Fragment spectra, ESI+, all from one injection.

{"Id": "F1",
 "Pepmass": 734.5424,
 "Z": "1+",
 "peaks": [[57.0709, 22, "C4H9+"], [71.0866, 13, "C5H11+"], [87.0449, 18, "C4H7O2+"], [89.0604, 100], [121.0654, 17, "C8H9O+"], [133.0865, 56], [135.0803, 4, "C9H11O+"], [147.0809, 15, "C10H11O+"], [149.0964, 8, "C10H13O+"], [161.0968, 4], [165.0912, 3], [177.1126, 15], [180.9472, 3], [203.1436, 4], [205.1597, 16, "C14H21O+"], [221.1551, 6, "C14H21O2+"], [311.0067, 4], [347.2960, 19, "C23H39O2+"], [391.3222, 5, "C25H43O3+"], [501.4056, 4], [717.5174, 31, "C39H73O11+ (loss of NH3)"], [734.5429, 39, "precursor"]]}
Ion C39H76NO11+, likely [M+NH4]+ of C39H72O11; structure open. Class: Phenol ethers. RT = 2.1 min.
Ranked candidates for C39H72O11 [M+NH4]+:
15% CCCCCCCCCCCCCc1ccc(OCCOCCOCCOCCOCCOCCOCCOCCOCCOCCO)cc1 (in silico)
85% none of these

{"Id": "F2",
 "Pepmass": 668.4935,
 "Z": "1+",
 "peaks": [[59.0612, 3], [69.0708, 4, "C5H9+"], [81.0710, 3], [86.0974, 2], [87.0446, 2], [89.0603, 12, "C4H9O2+"], [95.0863, 2], [99.0447, 2], [102.0233, 2], [128.9323, 2], [133.0867, 3], [177.1123, 3], [184.0735, 13, "C9H12O4+•"], [219.1742, 2], [281.2480, 100, "C18H33O2+"], [282.2512, 10], [337.0251, 3], [390.1771, 2], [581.2407, 2], [637.3055, 2], [651.4733, 3], [668.4939, 3, "precursor"]]}
Ion C34H70NO11+, likely [M+NH4]+ of C34H66O11; structure open. RT = 1.9 min

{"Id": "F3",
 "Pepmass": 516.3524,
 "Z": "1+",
 "peaks": [[57.0708, 18, "C4H9+"], [71.0864, 44, "C5H11+"], [85.1020, 26, "C6H13+"], [87.0449, 56, "C4H7O2+"], [89.0605, 28], [102.1285, 47], [103.0396, 100, "C4H7O3+"], [104.1076, 12], [119.0861, 18, "C9H11+"], [121.0652, 33, "C8H9O+"], [131.0706, 26, "C6H11O3+"], [133.0862, 13], [135.0809, 24, "C9H11O+"], [147.0656, 13, "C6H11O4+"], [147.0809, 15, "C10H11O+"], [165.0912, 17, "C10H13O2+"], [179.1073, 12, "C11H15O2+"], [241.1447, 18, "C13H21O4+"], [291.2318, 11], [373.1856, 54], [499.3260, 11], [516.3569, 26, "precursor"]]}
Composition C27H50NO8+; not identified further. RT = 1.4 min

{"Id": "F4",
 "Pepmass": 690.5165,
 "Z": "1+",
 "peaks": [[57.0708, 20, "C4H9+"], [71.0864, 17, "C5H11+"], [85.1021, 6, "C6H13+"], [87.0446, 7, "C4H7O2+"], [89.0605, 100], [121.0651, 22, "C8H9O+"], [133.0863, 55], [135.0810, 5, "C9H11O+"], [147.0810, 15, "C10H11O+"], [149.0970, 13, "C10H13O+"], [177.1131, 12], [191.1424, 6], [203.1429, 5], [205.1594, 13, "C14H21O+"], [221.1551, 5, "C14H21O2+"], [291.2306, 6], [301.1412, 24], [347.2953, 29, "C23H39O2+"], [413.2676, 35], [547.3488, 5, "C28H51O10+"], [673.4937, 41, "C37H69O10+ (loss of NH3)"], [690.5188, 33, "precursor"]]}
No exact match. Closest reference: Nonoxynol-9, CCCCCCCCCc1ccc(OCCOCCOCCOCCOCCOCCOCCOCCOCCO)cc1 ([M+NH4]+ 634.4525), shifted by +56.0626 (+C4H8). That gives C37H68O10 ([M+NH4]+). The scaffold is a hypothesis. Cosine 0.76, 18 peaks. RT = 2.2 min

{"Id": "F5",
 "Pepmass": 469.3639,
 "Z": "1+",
 "peaks": [[59.0613, 100, "C2H7N2+"], [60.0817, 2], [71.0863, 1], [75.0379, 1], [85.1018, 1], [88.1128, 8, "C5H14N+"], [89.0605, 11], [102.1284, 59, "C6H16N+"], [133.0858, 5], [143.9441, 2], [283.1754, 3], [451.3564, 2], [452.3669, 2]]}
C26H49N2O5+ fits the precursor and fragments; [M+H]+ of C26H48N2O5. Structure not assigned. RT = 1.8 min

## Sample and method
Sample origin: Homo sapiens
Method: positive mode (ESI+)
Extract: chloroform/methanol (2:1)
Material: plasma
Data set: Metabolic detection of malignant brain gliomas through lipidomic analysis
